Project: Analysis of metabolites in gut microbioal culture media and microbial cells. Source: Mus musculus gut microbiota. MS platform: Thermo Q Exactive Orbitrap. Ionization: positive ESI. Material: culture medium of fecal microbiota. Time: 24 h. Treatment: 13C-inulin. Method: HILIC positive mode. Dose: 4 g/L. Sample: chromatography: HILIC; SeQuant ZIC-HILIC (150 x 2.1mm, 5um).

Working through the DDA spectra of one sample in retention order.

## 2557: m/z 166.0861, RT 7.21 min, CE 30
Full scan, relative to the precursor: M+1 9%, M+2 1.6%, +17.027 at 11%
* 72.081 4
* 74.024 4 "C2H4NO2+ (C7H8 lost)"
* 80.050 7 "C5H6N+ (C4H6O2 lost)"
* 87.045 6 "C4H7O2+ (C5H5N lost)"
* 100.094 8
* 101.098 33
* 102.101 8
* 117.104 3
* 118.105 2
* 119.072 7
* 119.108 9
* 120.081 100 "C8H10N+ (CH2O2 lost)"
* 120.111 4
* 121.084 9
* 123.044 3
* 131.049 3
* 146.099 2
* 147.103 14
* 148.106 14
* 149.110 2
* 164.112 18
* 166.086 13 "precursor"
Result: Ion formula C9H12NO2+; adduct and structure open. Confidence 1.00.
Chance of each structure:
Cinnamic acid, O=C(O)C=Cc1ccccc1 as [M+NH4]+, p=0.25
Phenylalanine, NC(Cc1ccccc1)C(=O)O as [M+H]+, p=0.08
other, p=0.67

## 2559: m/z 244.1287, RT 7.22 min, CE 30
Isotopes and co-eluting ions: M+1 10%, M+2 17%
* 70.066 100 "C4H8N+"
* 71.069 4
* 72.081 7 "C4H10N+"
* 84.045 3
* 84.081 3
* 98.097 3
* 110.071 7 "C5H8N3+"
* 115.087 3
* 115.123 2
* 116.071 2
* 121.065 9 "C8H9O+"
* 122.072 2
* 123.092 2
* 130.050 14 "C5H8NO3+"
* 147.076 60 "C5H11N2O3+ (C5H7NO lost)"
* 147.113 3
* 148.079 3
* 156.077 3
* 195.113 4
* 226.118 3
* 227.102 10 "C10H15N2O4+ (NH3 lost)"
* 244.129 26 "precursor"
Result: Ion formula C10H18N3O4+; adduct and structure open. Class: Carboxylic acids and derivatives. Confidence 1.00.

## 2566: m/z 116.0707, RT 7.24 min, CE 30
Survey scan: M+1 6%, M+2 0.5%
* 70.066 100 "C4H8N+ pyrrolinium (proline/pyrrolidine immonium)"
* 71.069 5
* 116.071 39 "precursor"
Result: C5H9NO2, seen as [M+H]+; assigned to Proline, O=C(O)C1CCCN1. Confidence 0.92.
Chance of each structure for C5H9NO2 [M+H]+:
Proline, O=C(O)C1CCCN1, p=0.92
other, p=0.08

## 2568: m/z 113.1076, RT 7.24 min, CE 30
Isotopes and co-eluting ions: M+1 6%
* 55.055 6 "C4H7+ (C2H6N2 lost)"
* 56.050 8 "C3H6N+ (C3H7N lost)"
* 58.066 9 "C3H8N+ (C3H5N lost)"
* 58.996 9
* 68.050 100 "C4H6N+ (C2H7N lost)"
* 69.071 4 "C5H9+ (CH4N2 lost)"
* 70.066 81 "C4H8N+ (C2H5N lost)"
* 72.081 20 "C4H10N+ (C2H3N lost)"
* 73.040 9
* 79.055 5
* 84.045 6
* 84.081 6 "C5H10N+ (CH3N lost)"
* 86.006 16
* 86.061 7
* 87.986 12
* 95.024 11
* 95.061 5
* 96.081 45 "C6H10N+ (NH3 lost)"
* 97.065 4
* 111.056 5
* 111.092 33
* 113.107 46 "precursor"
Result: Ion formula C6H13N2+; adduct and structure open. Confidence 0.98.

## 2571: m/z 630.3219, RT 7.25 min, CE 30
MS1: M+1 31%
* 70.066 24 "C4H8N+"
* 72.081 5 "C4H10N+"
* 84.081 5 "C5H10N+"
* 86.097 6 "C5H12N+"
* 116.071 20 "C5H10NO2+"
* 120.081 4 "C8H10N+"
* 129.102 7 "C6H13N2O+"
* 147.076 24 "C5H11N2O3+"
* 212.095 2
* 222.124 4 "C11H16N3O2+"
* 226.119 2
* 227.102 7 "C10H15N2O4+"
* 229.118 2
* 240.133 7
* 244.129 100 "C10H18N3O4+"
* 245.133 7
* 359.206 2
* 369.192 7
* 370.195 2
* 387.202 4
* 391.196 7
* 456.259 2
Result: Likely formula C30H43N7O8 ([M+H]+, ion C30H44N7O8+). Class: Polypeptides. Confidence 0.96.
Chance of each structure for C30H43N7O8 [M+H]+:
NCCCCC(NC(=O)C1CCC(=O)N1)C(=O)NC(Cc1ccccc1)C(=O)N1CCCC1C(=O)NC(CCC(N)=O)C(=O)O (in silico), p=0.23
other, p=0.77

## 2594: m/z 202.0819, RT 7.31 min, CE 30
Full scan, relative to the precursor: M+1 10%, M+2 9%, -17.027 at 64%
* 70.066 40 "C4H8N+"
* 72.081 4 "C4H10N+"
* 84.045 1
* 84.081 2
* 85.040 2
* 102.055 2
* 115.050 11 "C4H7N2O2+ (C3H5NO2 lost)"
* 115.087 1
* 132.066 1
* 143.045 34 "C5H7N2O3+ (C2H5NO lost)"
* 144.048 2
* 155.081 2
* 157.061 1
* 169.078 3
* 170.081 6
* 183.089 3
* 184.092 5
* 185.055 100 "C7H9N2O4+ (NH3 lost)"
* 186.059 9
* 186.076 2
* 200.096 1
* 202.082 2 "precursor"
Result: Ion formula C7H12N3O4+; adduct and structure open. Confidence 1.00.

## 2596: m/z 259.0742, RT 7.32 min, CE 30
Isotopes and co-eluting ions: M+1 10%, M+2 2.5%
* 70.066 29 "C4H8N+"
* 72.081 18 "C4H10N+"
* 84.081 87 "C5H10N+"
* 86.006 24 "C3H4NS+"
* 86.097 29 "C5H12N+"
* 100.076 21 "C5H10NO+"
* 101.060 18 "C5H9O2+"
* 110.060 96 "C6H8NO+"
* 110.071 25
* 128.071 65 "C6H10NO2+"
* 129.102 22 "C6H13N2O+"
* 132.011 42 "C4H6NO2S+"
* 137.071 45 "C7H9N2O+"
* 141.996 33 "C5H4NO2S+"
* 147.113 42
* 149.071 92 "C8H9N2O+"
* 195.058 100 "C9H11N2OS+ (CH2O2 + H2O lost)"
* 213.069 30 "C9H13N2O2S+ (CH2O2 lost)"
* 213.123 55
* 241.064 44 "C10H13N2O3S+ (H2O lost)"
* 242.151 57
* 259.074 37 "precursor"
Result: Ion formula probably C10H15N2O4S+. Confidence 0.65.

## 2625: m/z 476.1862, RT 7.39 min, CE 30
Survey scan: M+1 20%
* 70.066 6
* 72.081 4
* 84.045 5
* 86.097 7
* 98.060 5 "C5H8NO+"
* 102.055 10 "C4H8NO2+"
* 116.071 23 "C5H10NO2+"
* 126.055 16 "C6H8NO2+"
* 129.102 4 "C6H13N2O+"
* 130.050 8 "C5H8NO3+"
* 138.055 100 "C7H8NO2+"
* 139.058 8
* 144.065 30 "C6H10NO3+"
* 148.060 62 "C5H10NO4+"
* 168.065 40 "C8H10NO3+"
* 186.076 30 "C8H12NO4+"
* 230.102 4 "C10H16NO5+"
* 258.097 5 "C11H16NO6+"
* 301.139 34 "C13H21N2O6+"
* 302.142 6
* 329.134 4 "C14H21N2O7+"
* 378.126 5
Result: Neutral formula C19H29N3O11 ([M+H]+); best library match (anNAM)-Ae, SMILES CC(=O)NC1C2OCC(O2)C(O)C1OC(C)C(=O)NC(C)C(=O)NC(CCC(=O)O)C(=O)O. Class: Carboxylic acids and derivatives.

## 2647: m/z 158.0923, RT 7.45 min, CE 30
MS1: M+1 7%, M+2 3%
* 70.066 5 "C4H8N+ (C2H4N2O2 lost)"
* 84.045 1
* 112.087 19 "C5H10N3+ (CH2O2 lost)"
* 113.071 1
* 113.091 1
* 115.087 1 "C5H11N2O+ (HNCO lost)"
* 116.071 1 "C5H10NO2+ (CH2N2 lost)"
* 141.066 2 "C6H9N2O2+ (NH3 lost)"
* 158.092 100 "precursor"
Result: Ion formula C6H12N3O2+; adduct and structure open. Class: Carboxylic acids and derivatives. Confidence 1.00.

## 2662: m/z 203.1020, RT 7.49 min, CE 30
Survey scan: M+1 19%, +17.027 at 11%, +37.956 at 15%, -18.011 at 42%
* 70.066 100 "C4H8N+"
* 72.081 30 "C4H10N+"
* 84.045 21 "C4H6NO+"
* 85.067 9
* 87.056 10 "C3H7N2O+"
* 102.055 12 "C4H8NO2+"
* 124.039 19 "C6H6NO2+ (C2H9NO2 lost)"
* 126.055 33 "C6H8NO2+ (C2H7NO2 lost)"
* 133.061 22 "C4H9N2O3+ (C4H6O lost)"
* 138.055 12 "C7H8NO2+ (CH7NO2 lost)"
* 140.070 26 "C7H10NO2+ (CH5NO2 lost)"
* 144.065 14 "C6H10NO3+ (C2H5NO lost)"
* 156.066 31 "C7H10NO3+ (CH5NO lost)"
* 157.096 12 "C7H13N2O2+ (CH2O2 lost)"
* 158.081 25 "C7H12NO3+ (CH3NO lost)"
* 170.045 20
* 185.055 14
* 186.076 13 "C8H12NO4+ (NH3 lost)"
* 187.071 14 "C7H11N2O4+ (CH4 lost)"
* 187.080 8
* 201.087 9
* 203.102 27 "precursor"
Result: Likely formula C8H14N2O4 ([M+H]+, ion C8H15N2O4+). Confidence 0.84.

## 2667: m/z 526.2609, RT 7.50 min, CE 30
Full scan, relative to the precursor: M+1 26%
* 86.097 26 "C5H12N+"
* 110.071 100 "C5H8N3+"
* 111.075 5
* 136.076 6 "C8H10NO+"
* 138.066 7 "C6H8N3O+"
* 156.077 8 "C6H10N3O2+"
* 165.054 7 "C9H9O3+"
* 169.060 8 "C7H9N2O3+"
* 182.081 8 "C9H12NO3+"
* 187.071 9 "C7H11N2O4+"
* 209.103 19
* 227.113 92
* 228.117 9
* 251.150 5
* 290.160 5
* 308.171 7
* 391.208 7
* 397.219 5 "C17H29N6O5+"
* 409.219 5 "C18H29N6O5+"
* 419.203 5 "C19H27N6O5+"
* 437.213 8 "C19H29N6O6+ (C3H7NO2 lost)"
* 508.251 6 "C22H34N7O7+ (H2O lost)"
Result: Likely formula C22H35N7O8 ([M+H]+, ion C22H36N7O8+). Class: Polypeptides. Confidence 0.96.
Chance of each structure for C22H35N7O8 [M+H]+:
CCC(C)C(NC(=O)CNC(=O)C(N)CCC(=O)O)C(=O)NC(Cc1cnc[nH]1)C(=O)NC(C)C(=O)O (in silico), p=0.14
CC(C)CC(NC(=O)CNC(=O)C(N)CCC(=O)O)C(=O)NC(Cc1cnc[nH]1)C(=O)NC(C)C(=O)O, p=0.08
other, p=0.78

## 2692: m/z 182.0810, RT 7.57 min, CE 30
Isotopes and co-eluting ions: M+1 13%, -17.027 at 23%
* 91.055 2 "C7H7+ (C2H5NO3 lost)"
* 109.076 1
* 119.049 13 "C8H7O+ (CH5NO2 lost)"
* 120.053 1
* 121.065 1 "C8H9O+ (CH3NO2 lost)"
* 123.044 29 "C7H7O2+ (C2H5NO lost)"
* 124.047 2
* 136.076 100 "C8H10NO+ (CH2O2 lost)"
* 137.079 10
* 147.044 17 "C9H7O2+ (H2O + NH3 lost)"
* 148.047 2
* 165.054 53 "C9H9O3+ (NH3 lost)"
* 166.058 8
* 182.081 6 "precursor"
Result: C9H11NO3, seen as [M+H]+. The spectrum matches Tyrosine, NC(Cc1ccc(O)cc1)C(=O)O (MSI level 2). Belongs to Carboxylic acids and derivatives.

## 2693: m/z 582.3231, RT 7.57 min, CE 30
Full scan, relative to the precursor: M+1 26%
* 70.066 7 "C4H8N+"
* 84.045 1
* 84.081 10 "C5H10N+"
* 129.066 2
* 129.102 100 "C6H13N2O+"
* 130.105 5
* 212.103 1
* 215.139 25 "C10H19N2O3+"
* 216.142 2
* 226.155 2
* 240.097 3
* 240.134 8 "C11H18N3O3+"
* 343.233 3
* 351.165 3
* 368.192 2
* 465.245 3
* 582.323 5 "precursor"
Result: Likely formula C26H43N7O8 ([M+H]+, ion C26H44N7O8+). Class: Polypeptides. Confidence 0.93.
Chance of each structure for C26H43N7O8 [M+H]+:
CC(C)C(NC(=O)C1CCCN1C(=O)C(CCCCN)NC(=O)C(CCC(N)=O)NC(=O)C1CCC(=O)N1)C(=O)O (in silico), p=0.21
other, p=0.79

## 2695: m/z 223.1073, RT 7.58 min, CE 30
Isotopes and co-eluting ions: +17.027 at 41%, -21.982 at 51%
* 72.081 24 "C4H10N+"
* 74.088 6
* 76.095 14
* 84.081 13 "C5H10N+"
* 94.029 6 "C5H4NO+"
* 103.030 6
* 104.034 6 "C3H6NO3+"
* 119.049 9 "C8H7O+"
* 119.072 6
* 122.027 6
* 123.044 18 "C7H7O2+"
* 130.086 9 "C6H12NO2+ (C5H3NO lost)"
* 134.096 6 "C9H12N+ (C2H3NO3 lost)"
* 136.076 100 "C8H10NO+ (C3H5NO2 lost)"
* 137.079 9
* 147.044 11 "C9H7O2+ (C2H8N2O lost)"
* 157.096 6
* 160.106 6
* 165.054 94 "C9H9O3+ (C2H6N2 lost)"
* 166.058 12
* 176.091 9
* 182.081 32 "C9H12NO3+ (C2H3N lost)"
Result: Ion formula C11H15N2O3+; adduct and structure open. Confidence 1.00.

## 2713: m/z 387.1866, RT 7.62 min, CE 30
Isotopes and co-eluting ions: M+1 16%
* 70.066 40 "C4H8N+"
* 72.081 72 "C4H10N+"
* 84.081 9 "C5H10N+"
* 86.097 11 "C5H12N+"
* 110.071 7 "C5H8N3+"
* 116.071 100 "C5H10NO2+"
* 117.074 5
* 129.102 17 "C6H13N2O+"
* 156.077 8 "C6H10N3O2+"
* 169.097 5 "C8H13N2O2+"
* 173.092 67 "C7H13N2O3+"
* 174.095 5
* 187.107 7 "C8H15N2O3+"
* 195.076 8 "C9H11N2O3+"
* 215.103 6 "C9H15N2O4+"
* 224.103 10 "C10H14N3O3+"
* 270.108 25 "C11H16N3O5+"
* 272.123 5 "C11H18N3O5+"
* 272.135 8
* 288.118 27 "C11H18N3O6+ (C5H9NO lost)"
* 385.219 20
* 387.186 5 "precursor"
Result: Likely formula C16H26N4O7 ([M+H]+, ion C16H27N4O7+). Class: Polypeptides. Confidence 0.97.
Chance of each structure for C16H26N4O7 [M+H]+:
CC(C)C(N)C(=O)NC(CC(=O)O)C(=O)NCC(=O)N1CCCC1C(=O)O (in silico), p=0.12
other, p=0.88

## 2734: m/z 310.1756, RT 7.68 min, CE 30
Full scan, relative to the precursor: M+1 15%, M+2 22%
* 74.007 19
* 84.081 100 "C5H10N+"
* 86.071 31 "C3H8N3+"
* 104.053 10
* 110.072 13 "C5H8N3+"
* 120.011 34
* 122.027 14
* 130.086 48 "C6H12NO2+"
* 132.011 32
* 133.015 16
* 134.027 24
* 136.076 93 "C8H10NO+"
* 147.113 93 "C6H15N2O2+"
* 148.043 16
* 150.058 16
* 156.076 24 "C6H10N3O2+"
* 190.017 45
* 190.053 28
* 192.069 17 "C13H8N2+•"
* 235.082 18
* 247.144 43 "C14H19N2O2+ (CH5NO2 lost)"
* 310.175 35 "precursor"
Result: Likely formula C15H23N3O4 ([M+H]+, ion C15H24N3O4+). Confidence 0.96.
Chance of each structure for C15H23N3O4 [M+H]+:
tyrosyllysine, NCCCCC(NC(=O)C(N)Cc1ccc(O)cc1)C(=O)O, p=0.08
NC(CCCCNC(=O)C(N)Cc1ccc(O)cc1)C(=O)O (in silico), p=0.05
other, p=0.87

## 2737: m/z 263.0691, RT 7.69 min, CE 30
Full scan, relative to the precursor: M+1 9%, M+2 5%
* 86.990 1
* 100.022 9 "C4H6NS+"
* 105.001 3
* 113.071 2
* 146.027 100 "C5H8NO2S+"
* 147.030 6
* 159.076 1
* 217.064 4
* 263.069 4 "precursor"
Result: Likely formula C9H14N2O5S ([M+H]+, ion C9H15N2O5S+). Confidence 0.99.
Chance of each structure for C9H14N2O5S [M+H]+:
CC(NC(=O)C1(C)NC(C(=O)O)CS1)C(=O)O (in silico), p=0.19
other, p=0.81

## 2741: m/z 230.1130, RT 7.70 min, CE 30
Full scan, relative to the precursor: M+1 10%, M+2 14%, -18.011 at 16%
* 70.066 100 "C4H8N+"
* 72.081 7 "C4H10N+"
* 83.061 5 "C4H7N2+"
* 86.097 8 "C5H12N+"
* 98.024 8 "C4H4NO2+"
* 99.092 16 "C5H11N2+"
* 100.103 10
* 107.053 6
* 112.087 34 "C5H10N3+"
* 115.087 5 "C5H11N2O+"
* 120.066 5 "C4H10NO3+"
* 121.065 5 "C8H9O+"
* 122.027 5
* 144.102 5 "C7H14NO2+ (C2H2N2O2 lost)"
* 173.081 5 "C8H13O4+ (CH3N3 lost)"
* 183.115 12
* 185.092 7 "C8H13N2O3+ (CH3NO lost)"
* 187.101 4
* 195.040 30
* 212.066 21
* 213.087 9 "C9H13N2O4+ (NH3 lost)"
* 230.113 15 "precursor"
Result: Likely formula C9H15N3O4 ([M+H]+, ion C9H16N3O4+). Confidence 0.98.
Chance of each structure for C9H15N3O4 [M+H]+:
prolylasparagine, NC(=O)CC(NC(=O)C1CCCN1)C(=O)O, p=0.10
other, p=0.90

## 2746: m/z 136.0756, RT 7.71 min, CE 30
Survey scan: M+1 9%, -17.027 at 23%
* 88.076 5
* 90.110 1
* 91.055 74 "C7H7+ (CH3NO lost)"
* 92.058 6
* 107.049 2
* 109.065 3
* 118.065 3 "C8H8N+ (H2O lost)"
* 119.049 67 "C8H7O+ (NH3 lost)"
* 120.053 6
* 134.081 1
* 136.076 100 "precursor"
Result: Ion formula C8H10NO+; adduct and structure open. May be an in-source fragment. Confidence 1.00.

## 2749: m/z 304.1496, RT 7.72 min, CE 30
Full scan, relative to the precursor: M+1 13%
* 70.066 14 "C4H8N+"
* 72.081 5 "C4H10N+"
* 84.081 14 "C5H10N+"
* 86.097 72 "C5H12N+"
* 129.102 22 "C6H13N2O+"
* 132.102 9 "C6H14NO2+"
* 145.061 6 "C5H9N2O3+"
* 146.027 6
* 155.081 8 "C7H11N2O2+"
* 155.118 8 "C8H15N2O+"
* 184.042 13
* 189.123 5 "C8H17N2O3+"
* 201.123 100 "C9H17N2O3+"
* 202.126 11
* 227.102 11 "C10H15N2O4+ (C2H7NO2 lost)"
* 240.170 10
* 241.064 5
* 286.176 8
* 287.069 5
* 287.123 8 "C12H19N2O6+ (NH3 lost)"
* 302.134 6
* 304.150 11 "precursor"
Result: Likely formula C12H21N3O6 ([M+H]+, ion C12H22N3O6+). Confidence 0.98.

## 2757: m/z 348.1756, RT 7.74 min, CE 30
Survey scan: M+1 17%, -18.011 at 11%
* 69.071 3
* 72.081 3
* 74.061 5 "C3H8NO+"
* 84.081 3
* 86.097 100 "C5H12N+"
* 87.100 5
* 102.055 3
* 120.066 10 "C4H10NO3+"
* 129.102 4 "C6H13N2O+"
* 131.118 4
* 144.065 11 "C6H10NO3+"
* 152.991 6
* 171.076 3
* 173.128 2
* 189.087 6 "C7H13N2O4+"
* 200.055 7 "C8H10NO5+"
* 217.082 49 "C8H13N2O5+"
* 218.085 3
* 229.118 9 "C10H17N2O4+"
* 235.092 48 "C8H15N2O6+"
* 236.096 5
* 247.128 4 "C10H19N2O5+"
Result: Likely formula C14H25N3O7 ([M+H]+, ion C14H26N3O7+). Confidence 0.99.

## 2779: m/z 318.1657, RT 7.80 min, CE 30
* 72.081 21 "C4H10N+"
* 84.081 16 "C5H10N+"
* 86.097 91 "C5H12N+"
* 116.071 24 "C5H10NO2+"
* 120.011 16
* 122.027 33
* 132.102 17 "C6H14NO2+"
* 136.034 17
* 137.037 83
* 138.040 24
* 143.118 29 "C7H15N2O+"
* 156.065 17 "C7H10NO3+"
* 158.092 100 "C6H12N3O2+"
* 159.076 15 "C6H11N2O3+"
* 187.090 20
* 189.096 16
* 195.070 26
* 196.073 31 "C10H12O4+•"
* 197.085 22
* 198.089 20 "C10H14O4+•"
* 202.017 13
* 205.082 59 "C7H13N2O5+"
Result: Likely formula C13H23N3O6 ([M+H]+, ion C13H24N3O6+). Confidence 0.95.

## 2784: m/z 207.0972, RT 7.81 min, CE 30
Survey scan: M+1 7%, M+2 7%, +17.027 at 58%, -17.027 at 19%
* 60.045 86 "C2H6NO+"
* 72.081 9 "C4H10N+"
* 74.061 39 "C3H8NO+"
* 76.095 28
* 102.055 16 "C4H8NO2+"
* 103.050 11 "C3H7N2O2+"
* 106.050 8 "C3H8NO3+"
* 116.071 8 "C5H10NO2+ (C2H5NO3 lost)"
* 120.066 100 "C4H10NO3+ (C3H5NO2 lost)"
* 123.044 15
* 130.050 23 "C5H8NO3+ (C2H7NO2 lost)"
* 132.011 10
* 134.083 10
* 160.043 34
* 160.097 8
* 160.106 15
* 161.110 18
* 162.091 9
* 163.087 18
* 165.054 13
* 189.087 23 "C7H13N2O4+ (H2O lost)"
* 207.097 9 "precursor"
Result: Likely formula C7H14N2O5 ([M+H]+, ion C7H15N2O5+). Confidence 1.00.
Chance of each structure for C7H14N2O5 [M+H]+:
Serinylthreonine, CC(O)C(NC(=O)C(N)CO)C(=O)O, p=0.30
other, p=0.70

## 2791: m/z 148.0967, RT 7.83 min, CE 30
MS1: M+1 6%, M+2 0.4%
* 58.996 3
* 60.082 13 "C3H10N+ (C3H4O3 lost)"
* 67.055 4
* 74.024 21 "C2H4NO2+ (C4H10O lost)"
* 84.081 39 "C5H10N+ (CH2O2 + H2O lost)"
* 85.065 100 "C5H9O+ (CH5NO2 lost)"
* 86.069 7
* 86.990 3
* 87.045 19 "C4H7O2+ (C2H7NO lost)"
* 91.055 3
* 100.022 11
* 101.017 12
* 102.029 19
* 102.092 93 "C5H12NO+ (CH2O2 lost)"
* 103.095 5
* 105.001 7
* 119.049 33
* 120.052 3
* 130.086 13 "C6H12NO2+ (H2O lost)"
* 146.027 4
* 146.117 40
* 148.097 44 "precursor"
Result: Ion formula C6H14NO3+; adduct and structure open. Confidence 1.00.

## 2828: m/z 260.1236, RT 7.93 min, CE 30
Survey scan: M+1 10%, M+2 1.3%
* 70.066 4 "C4H8N+"
* 74.061 6 "C3H8NO+"
* 84.045 2 "C4H6NO+"
* 84.081 2 "C5H10N+"
* 86.097 18 "C5H12N+"
* 102.055 1 "C4H8NO2+"
* 110.060 1 "C6H8NO+"
* 115.087 4 "C5H11N2O+"
* 116.071 1 "C5H10NO2+"
* 120.066 5 "C4H10NO3+"
* 129.074 1
* 132.011 1
* 141.066 1 "C6H9N2O2+"
* 148.033 1
* 148.060 3 "C5H10NO4+"
* 149.071 1 "C8H9N2O+"
* 159.076 3 "C6H11N2O3+"
* 195.058 1
* 214.118 6 "C9H16N3O3+ (CH2O2 lost)"
* 223.071 1
* 242.113 4 "C10H16N3O4+ (H2O lost)"
* 260.124 100 "precursor"
Result: Likely formula C10H17N3O5 ([M+H]+, ion C10H18N3O5+). Class: Carboxylic acids and derivatives. Confidence 0.81.
